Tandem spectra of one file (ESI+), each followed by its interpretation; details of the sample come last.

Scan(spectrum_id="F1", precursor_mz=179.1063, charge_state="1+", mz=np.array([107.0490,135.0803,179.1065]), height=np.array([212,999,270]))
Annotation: The ion is C11H15O2+. (p = 0.99). It comes off at 228 s.
Ranked candidates for C11H14O2 [M+H]+: 21% 3-(4-hydroxyphenyl)-3-methylbutanal, CC(C)(CC=O)c1ccc(O)cc1; 3% 2,4,4-trimethyl-1,3-benzodioxine, CC1Oc2ccccc2C(C)(C)O1; 76% other
Assigned peaks: 179.1065 C11H15O2+ precursor; 135.0803 C9H11O+ loss of C2H4O; 107.0490 C7H7O+ loss of C4H8O

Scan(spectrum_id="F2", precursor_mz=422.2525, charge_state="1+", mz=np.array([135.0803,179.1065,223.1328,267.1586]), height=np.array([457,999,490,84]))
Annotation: Likely formula C23H32O6 ([M+NH4]+, ion C23H36NO6+). Likely class: Benzene and substituted derivatives. (p = 0.99). It comes off at 228 s.
Ranked candidates for C23H32O6 [M+NH4]+: 18% CC(C)(c1ccc(OCCOCCO)cc1)c1ccc(OCCOCCO)cc1; 18% CC(C)(c1ccc(OCCO)cc1)c1ccc(OCCOCCOCCO)cc1 (in silico); 64% other
Assigned peaks: 267.1586 C15H23O4+ loss of C8H13NO2; 223.1328 C13H19O3+ loss of C10H17NO3; 179.1065 C11H15O2+; 135.0803 C9H11O+

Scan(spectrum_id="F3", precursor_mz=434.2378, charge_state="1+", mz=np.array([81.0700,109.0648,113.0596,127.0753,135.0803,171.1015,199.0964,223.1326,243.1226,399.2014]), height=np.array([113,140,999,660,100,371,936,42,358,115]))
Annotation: Likely formula C20H32O9 ([M+NH4]+, ion C20H36NO9+). Likely class: Carboxylic acids and derivatives. (p = 0.93). It comes off at 229 s.
Assigned peaks: 399.2014 C20H31O8+ loss of H2O + NH3; 243.1226 C12H19O5+ loss of C8H17NO4; 223.1326 C13H19O3+; 199.0964 C10H15O4+; 171.1015 C9H15O3+; 135.0803 C9H11O+; 127.0753 C7H11O2+; 113.0596 C6H9O2+; 109.0648 C7H9O+; 81.0700 C6H9+

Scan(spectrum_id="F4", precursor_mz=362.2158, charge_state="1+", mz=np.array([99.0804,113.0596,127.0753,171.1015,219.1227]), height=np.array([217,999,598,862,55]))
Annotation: Likely formula C17H28O7 ([M+NH4]+, ion C17H32NO7+). (p = 1.00). It comes off at 230 s.
Assigned peaks: 219.1227 C10H19O5+ loss of C7H13NO2; 171.1015 C9H15O3+ loss of C8H17NO4; 127.0753 C7H11O2+; 113.0596 C6H9O2+; 99.0804 C6H11O+

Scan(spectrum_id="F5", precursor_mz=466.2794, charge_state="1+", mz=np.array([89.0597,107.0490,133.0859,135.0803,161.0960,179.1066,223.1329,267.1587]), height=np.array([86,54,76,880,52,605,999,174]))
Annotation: Likely formula C25H36O7 ([M+NH4]+, ion C25H40NO7+). Likely class: Benzene and substituted derivatives. (p = 0.99). It comes off at 231 s.
Ranked candidates for C25H36O7 [M+NH4]+: 21% CC(C)(c1ccc(OCCOCCO)cc1)c1ccc(OCCOCCOCCO)cc1 (in silico); 79% other
Assigned peaks: 267.1587 C15H23O4+ loss of C10H17NO3; 223.1329 C13H19O3+; 179.1066 C11H15O2+; 161.0960 C11H13O+; 135.0803 C9H11O+; 107.0490 C7H7O+

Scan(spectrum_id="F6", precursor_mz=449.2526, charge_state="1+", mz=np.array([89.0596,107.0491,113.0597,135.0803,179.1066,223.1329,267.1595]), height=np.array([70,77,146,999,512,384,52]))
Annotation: Likely formula C25H36O7 ([M+H]+, ion C25H37O7+). Likely class: Benzene and substituted derivatives. (p = 0.98). It comes off at 232 s.
Ranked candidates for C25H36O7 [M+H]+: 14% CC(C)(c1ccc(OCCOCCO)cc1)c1ccc(OCCOCCOCCO)cc1 (in silico); 7% CC(C)(c1ccc(OCCOCCO)cc1)c1ccc(OCCOCCO)c(CCO)c1; 5% CC(C)(c1ccc(OCCO)cc1)c1ccc(OCCOCCOCCOCCO)cc1 (in silico); 74% other
Assigned peaks: 267.1595 C15H23O4+ loss of C10H14O3; 223.1329 C13H19O3+; 179.1066 C11H15O2+; 135.0803 C9H11O+; 113.0597 C6H9O2+; 107.0491 C7H7O+

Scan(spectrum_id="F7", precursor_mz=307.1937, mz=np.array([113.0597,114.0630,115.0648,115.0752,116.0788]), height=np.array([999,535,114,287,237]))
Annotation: No annotation. It comes off at 242 s.

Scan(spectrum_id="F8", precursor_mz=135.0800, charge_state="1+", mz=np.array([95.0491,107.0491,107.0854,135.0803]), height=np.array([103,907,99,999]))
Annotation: The ion is C9H11O+. Likely class: Phenol ethers. (p = 1.00). It comes off at 245 s.
Assigned peaks: 135.0803 C9H11O+ precursor; 107.0854 C8H11+ loss of CO; 107.0491 C7H7O+ loss of C2H4; 95.0491 C6H7O+ loss of C3H4

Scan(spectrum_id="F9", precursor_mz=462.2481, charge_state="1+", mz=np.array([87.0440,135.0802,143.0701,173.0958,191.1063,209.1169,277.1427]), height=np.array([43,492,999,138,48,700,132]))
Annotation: Likely formula C25H32O7 ([M+NH4]+, ion C25H36NO7+). Likely class: Benzene and substituted derivatives. (p = 0.99). It comes off at 245 s.
Ranked candidates for C25H32O7 [M+NH4]+: 23% C=C(C)C(=O)OCC(O)COc1ccc(C(C)(C)c2ccc(OCC(O)CO)cc2)cc1 (in silico); 77% other
Assigned peaks: 277.1427 C16H21O4+ loss of C9H15NO3; 209.1169 C12H17O3+; 191.1063 C12H15O2+; 173.0958 C12H13O+; 143.0701 C7H11O3+; 135.0802 C9H11O+; 87.0440 C4H7O2+

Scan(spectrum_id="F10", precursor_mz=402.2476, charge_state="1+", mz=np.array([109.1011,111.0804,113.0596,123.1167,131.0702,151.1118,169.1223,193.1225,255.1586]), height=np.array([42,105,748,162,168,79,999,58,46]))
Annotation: Likely formula C20H32O7 ([M+NH4]+, ion C20H36NO7+). (p = 0.84). It comes off at 246 s.
Assigned peaks: 255.1586 C14H23O4+ loss of C6H13NO3; 193.1225 C12H17O2+; 169.1223 C10H17O2+; 151.1118 C10H15O+; 131.0702 C6H11O3+; 123.1167 C9H15+; 113.0596 C6H9O2+; 111.0804 C7H11O+; 109.1011 C8H13+

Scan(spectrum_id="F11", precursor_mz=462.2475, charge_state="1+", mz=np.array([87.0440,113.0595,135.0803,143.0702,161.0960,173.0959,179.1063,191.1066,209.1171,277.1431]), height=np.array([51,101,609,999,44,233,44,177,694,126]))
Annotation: Likely formula C25H32O7 ([M+NH4]+, ion C25H36NO7+). Likely class: Benzene and substituted derivatives. (p = 0.99). It comes off at 252 s.
Ranked candidates for C25H32O7 [M+NH4]+: 23% C=C(C)C(=O)OCC(O)COc1ccc(C(C)(C)c2ccc(OCC(O)CO)cc2)cc1 (in silico); 77% other
Assigned peaks: 277.1431 C16H21O4+ loss of C9H15NO3; 209.1171 C12H17O3+; 191.1066 C12H15O2+; 179.1063 C11H15O2+; 173.0959 C12H13O+; 161.0960 C11H13O+; 143.0702 C7H11O3+; 135.0803 C9H11O+; 113.0595 C6H9O2+; 87.0440 C4H7O2+

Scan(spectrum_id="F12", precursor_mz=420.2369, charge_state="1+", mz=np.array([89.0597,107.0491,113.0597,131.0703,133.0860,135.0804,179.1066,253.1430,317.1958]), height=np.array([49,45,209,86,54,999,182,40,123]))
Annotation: Likely formula C23H30O6 ([M+NH4]+, ion C23H34NO6+). Likely class: Benzene and substituted derivatives. (p = 0.93). It comes off at 254 s.
Assigned peaks: 317.1958 C16H29O6+ loss of C7H5N; 253.1430 C14H21O4+ loss of C9H13NO2; 179.1066 C11H15O2+; 135.0804 C9H11O+; 131.0703 C6H11O3+; 113.0597 C6H9O2+; 107.0491 C7H7O+

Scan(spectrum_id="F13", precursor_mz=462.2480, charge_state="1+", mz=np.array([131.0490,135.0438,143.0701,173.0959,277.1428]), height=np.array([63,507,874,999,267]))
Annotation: Likely formula C25H32O7 ([M+NH4]+, ion C25H36NO7+). Likely class: Benzene and substituted derivatives. (p = 0.99). It comes off at 257 s.
Ranked candidates for C25H32O7 [M+NH4]+: 22% C=C(C)C(=O)OCC(O)COc1ccc(C(C)(C)c2ccc(OCC(O)CO)cc2)cc1 (in silico); 78% other
Assigned peaks: 277.1428 C16H21O4+ loss of C9H15NO3; 173.0959 C12H13O+; 143.0701 C7H11O3+; 135.0438 C8H7O2+; 131.0490 C9H7O+

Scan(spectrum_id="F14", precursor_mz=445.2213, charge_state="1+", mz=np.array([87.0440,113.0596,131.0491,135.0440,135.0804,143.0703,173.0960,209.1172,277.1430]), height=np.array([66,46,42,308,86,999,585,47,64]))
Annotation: Likely formula C25H32O7 ([M+H]+, ion C25H33O7+). Likely class: Benzene and substituted derivatives. (p = 0.97). It comes off at 258 s.
Ranked candidates for C25H32O7 [M+H]+: 22% C=C(C)C(=O)OCC(O)COc1ccc(C(C)(C)c2ccc(OCC(O)CO)cc2)cc1 (in silico); 78% other
Assigned peaks: 277.1430 C16H21O4+ loss of C9H12O3; 209.1172 C12H17O3+; 173.0960 C12H13O+; 143.0703 C7H11O3+; 135.0804 C9H11O+; 135.0440 C8H7O2+; 131.0491 C9H7O+; 113.0596 C6H9O2+; 87.0440 C4H7O2+

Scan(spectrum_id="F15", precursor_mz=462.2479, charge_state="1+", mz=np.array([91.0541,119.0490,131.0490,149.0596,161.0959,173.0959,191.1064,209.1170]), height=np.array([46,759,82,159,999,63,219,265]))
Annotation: Likely formula C25H32O7 ([M+NH4]+, ion C25H36NO7+). (p = 0.95). It comes off at 263 s.
Assigned peaks: 209.1170 C12H17O3+; 191.1064 C12H15O2+; 173.0959 C12H13O+; 161.0959 C11H13O+; 149.0596 C9H9O2+; 131.0490 C9H7O+; 119.0490 C8H7O+; 91.0541 C7H7+

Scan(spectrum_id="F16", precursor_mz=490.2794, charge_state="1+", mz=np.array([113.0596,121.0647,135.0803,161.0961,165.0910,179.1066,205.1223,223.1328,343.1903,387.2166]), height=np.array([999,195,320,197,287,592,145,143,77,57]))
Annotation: Likely formula C27H36O7 ([M+NH4]+, ion C27H40NO7+). Likely class: Benzene and substituted derivatives. (p = 0.95). It comes off at 266 s.
Assigned peaks: 387.2166 C23H31O5+ loss of C4H9NO2; 343.1903 C21H27O4+ loss of C6H13NO3; 223.1328 C13H19O3+; 205.1223 C13H17O2+; 179.1066 C11H15O2+; 165.0910 C10H13O2+; 161.0961 C11H13O+; 135.0803 C9H11O+; 121.0647 C8H9O+; 113.0596 C6H9O2+

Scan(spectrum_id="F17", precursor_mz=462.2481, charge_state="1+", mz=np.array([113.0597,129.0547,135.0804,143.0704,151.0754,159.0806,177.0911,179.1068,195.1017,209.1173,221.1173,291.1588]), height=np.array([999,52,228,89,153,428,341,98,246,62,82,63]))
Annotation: Likely formula C25H32O7 ([M+NH4]+, ion C25H36NO7+). Likely class: Benzene and substituted derivatives. (p = 0.95). It comes off at 276 s.
Assigned peaks: 291.1588 C17H23O4+ loss of C8H13NO3; 221.1173 C13H17O3+; 209.1173 C12H17O3+; 195.1017 C11H15O3+; 179.1068 C11H15O2+; 177.0911 C11H13O2+; 159.0806 C11H11O+; 151.0754 C9H11O2+; 143.0704 C7H11O3+; 135.0804 C9H11O+; 129.0547 C6H9O3+; 113.0597 C6H9O2+

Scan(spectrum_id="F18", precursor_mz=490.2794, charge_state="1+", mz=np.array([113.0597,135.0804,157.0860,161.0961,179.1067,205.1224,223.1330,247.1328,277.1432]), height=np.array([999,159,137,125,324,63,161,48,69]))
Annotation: Likely formula C27H36O7 ([M+NH4]+, ion C27H40NO7+). Likely class: Benzene and substituted derivatives. (p = 0.91). It comes off at 276 s.
Assigned peaks: 277.1432 C16H21O4+; 247.1328 C15H19O3+; 223.1330 C13H19O3+; 205.1224 C13H17O2+; 179.1067 C11H15O2+; 161.0961 C11H13O+; 157.0860 C8H13O3+; 135.0804 C9H11O+; 113.0597 C6H9O2+

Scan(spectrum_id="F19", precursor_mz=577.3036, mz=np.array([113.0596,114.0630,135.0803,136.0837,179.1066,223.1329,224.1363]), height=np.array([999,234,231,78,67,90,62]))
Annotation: Unknown. It comes off at 292 s.

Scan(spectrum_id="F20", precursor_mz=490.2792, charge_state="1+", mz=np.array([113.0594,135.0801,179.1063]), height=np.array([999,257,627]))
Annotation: Likely formula C27H36O7 ([M+NH4]+, ion C27H40NO7+). Likely class: Benzene and substituted derivatives. (p = 0.98). It comes off at 292 s.
Assigned peaks: 179.1063 C11H15O2+; 135.0801 C9H11O+; 113.0594 C6H9O2+

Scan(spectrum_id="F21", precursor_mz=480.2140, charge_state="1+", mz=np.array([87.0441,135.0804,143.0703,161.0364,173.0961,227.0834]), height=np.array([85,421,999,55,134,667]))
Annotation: Likely formula C25H31ClO6 ([M+NH4]+, ion C25H35ClNO6+). Likely class: Benzene and substituted derivatives. (p = 0.97). It comes off at 293 s.
Ranked candidates for C25H31ClO6 [M+NH4]+: 19% C=C(C)C(=O)OCC(O)COc1ccc(C(C)(C)c2ccc(OCC(O)CCl)cc2)cc1 (in silico); 4% CC=CC(=O)OCC(O)COc1ccc(C(C)(C)c2ccc(OCC(O)CCl)cc2)cc1 (in silico); 77% other
Assigned peaks: 227.0834 C12H16ClO2+; 173.0961 C12H13O+; 161.0364 C7H10ClO2+; 143.0703 C7H11O3+; 135.0804 C9H11O+; 87.0441 C4H7O2+

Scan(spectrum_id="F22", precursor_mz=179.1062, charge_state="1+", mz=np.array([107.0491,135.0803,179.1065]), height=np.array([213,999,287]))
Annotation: The ion is C11H15O2+. May be an in-source fragment. (p = 0.99). It comes off at 293 s.
Assigned peaks: 179.1065 C11H15O2+ precursor; 135.0803 C9H11O+ loss of C2H4O; 107.0491 C7H7O+ loss of C4H8O

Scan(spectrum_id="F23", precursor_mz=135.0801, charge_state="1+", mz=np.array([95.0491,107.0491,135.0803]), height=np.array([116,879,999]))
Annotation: The ion is C9H11O+. Likely class: Phenol ethers. (p = 1.00). It comes off at 294 s.
Assigned peaks: 135.0803 C9H11O+ precursor; 107.0491 C7H7O+ loss of C2H4; 95.0491 C6H7O+ loss of C3H4

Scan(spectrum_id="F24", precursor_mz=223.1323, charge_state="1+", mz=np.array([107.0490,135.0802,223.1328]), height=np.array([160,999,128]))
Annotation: The ion is C13H19O3+. May be an in-source fragment. (p = 1.00). It comes off at 294 s.
Assigned peaks: 223.1328 C13H19O3+ precursor; 135.0802 C9H11O+ loss of C4H8O2; 107.0490 C7H7O+ loss of C6H12O2

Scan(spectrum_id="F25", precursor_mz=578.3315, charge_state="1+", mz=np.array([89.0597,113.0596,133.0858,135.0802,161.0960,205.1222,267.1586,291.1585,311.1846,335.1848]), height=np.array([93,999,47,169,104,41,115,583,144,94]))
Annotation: Likely formula C31H44O9 ([M+NH4]+, ion C31H48NO9+). Likely class: Benzene and substituted derivatives. (p = 0.94). It comes off at 295 s.
Ranked candidates for C31H44O9 [M+NH4]+: 19% C=C(C)C(=O)OCCOCCOc1ccc(C(C)(C)c2ccc(OCCOCCOCCOCCO)cc2)cc1 (in silico); 81% other
Assigned peaks: 335.1848 C19H27O5+; 311.1846 C17H27O5+; 291.1585 C17H23O4+; 267.1586 C15H23O4+; 205.1222 C13H17O2+; 161.0960 C11H13O+; 135.0802 C9H11O+; 113.0596 C6H9O2+

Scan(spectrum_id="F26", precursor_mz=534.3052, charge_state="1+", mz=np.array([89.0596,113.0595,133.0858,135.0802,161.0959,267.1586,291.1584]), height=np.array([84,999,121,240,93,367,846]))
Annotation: Likely formula C29H40O8 ([M+NH4]+, ion C29H44NO8+). Likely class: Benzene and substituted derivatives. (p = 0.96). It comes off at 296 s.
Ranked candidates for C29H40O8 [M+NH4]+: 21% C=C(C)C(=O)OCCOCCOc1ccc(C(C)(C)c2ccc(OCCOCCOCCO)cc2)cc1 (in silico); 79% other
Assigned peaks: 291.1584 C17H23O4+; 267.1586 C15H23O4+; 161.0959 C11H13O+; 135.0802 C9H11O+; 113.0595 C6H9O2+

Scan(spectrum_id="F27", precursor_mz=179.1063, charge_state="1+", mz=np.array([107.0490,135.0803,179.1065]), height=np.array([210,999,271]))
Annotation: The ion is C11H15O2+. May be an in-source fragment. (p = 0.99). It comes off at 299 s.
Assigned peaks: 179.1065 C11H15O2+ precursor; 135.0803 C9H11O+ loss of C2H4O; 107.0490 C7H7O+ loss of C4H8O

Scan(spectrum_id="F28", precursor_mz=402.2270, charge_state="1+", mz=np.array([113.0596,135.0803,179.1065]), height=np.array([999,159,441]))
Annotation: Likely formula C23H28O5 ([M+NH4]+, ion C23H32NO5+). Likely class: Benzene and substituted derivatives. (p = 0.99). It comes off at 299 s.
Ranked candidates for C23H28O5 [M+NH4]+: 20% C=C(C)C(=O)OCCOc1ccc(C(C)(C)c2ccc(OCCO)cc2)cc1 (in silico); 80% other
Assigned peaks: 179.1065 C11H15O2+; 135.0803 C9H11O+; 113.0596 C6H9O2+

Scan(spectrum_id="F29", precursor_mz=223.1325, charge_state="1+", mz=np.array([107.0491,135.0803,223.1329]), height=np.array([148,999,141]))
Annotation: The ion is C13H19O3+. May be an in-source fragment. (p = 1.00). It comes off at 299 s.
Assigned peaks: 223.1329 C13H19O3+ precursor; 135.0803 C9H11O+ loss of C4H8O2; 107.0491 C7H7O+ loss of C6H12O2

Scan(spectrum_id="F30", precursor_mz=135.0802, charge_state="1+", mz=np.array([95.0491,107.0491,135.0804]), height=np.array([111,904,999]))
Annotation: The ion is C9H11O+. Likely class: Phenol ethers. (p = 1.00). It comes off at 300 s.
Assigned peaks: 135.0804 C9H11O+ precursor; 107.0491 C7H7O+ loss of C2H4; 95.0491 C6H7O+ loss of C3H4

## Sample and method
Sample origin: Homo sapiens
MS platform: Q Exactive
Preparation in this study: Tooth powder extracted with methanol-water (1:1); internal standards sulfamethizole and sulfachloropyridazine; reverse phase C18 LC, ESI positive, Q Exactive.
Extract: methanol-water (1:1)
Method: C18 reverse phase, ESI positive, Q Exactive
Clinical group: no disease reported
Material: tooth powder
Title: phase2 1000 teeth
Tags: Teeth, Stains
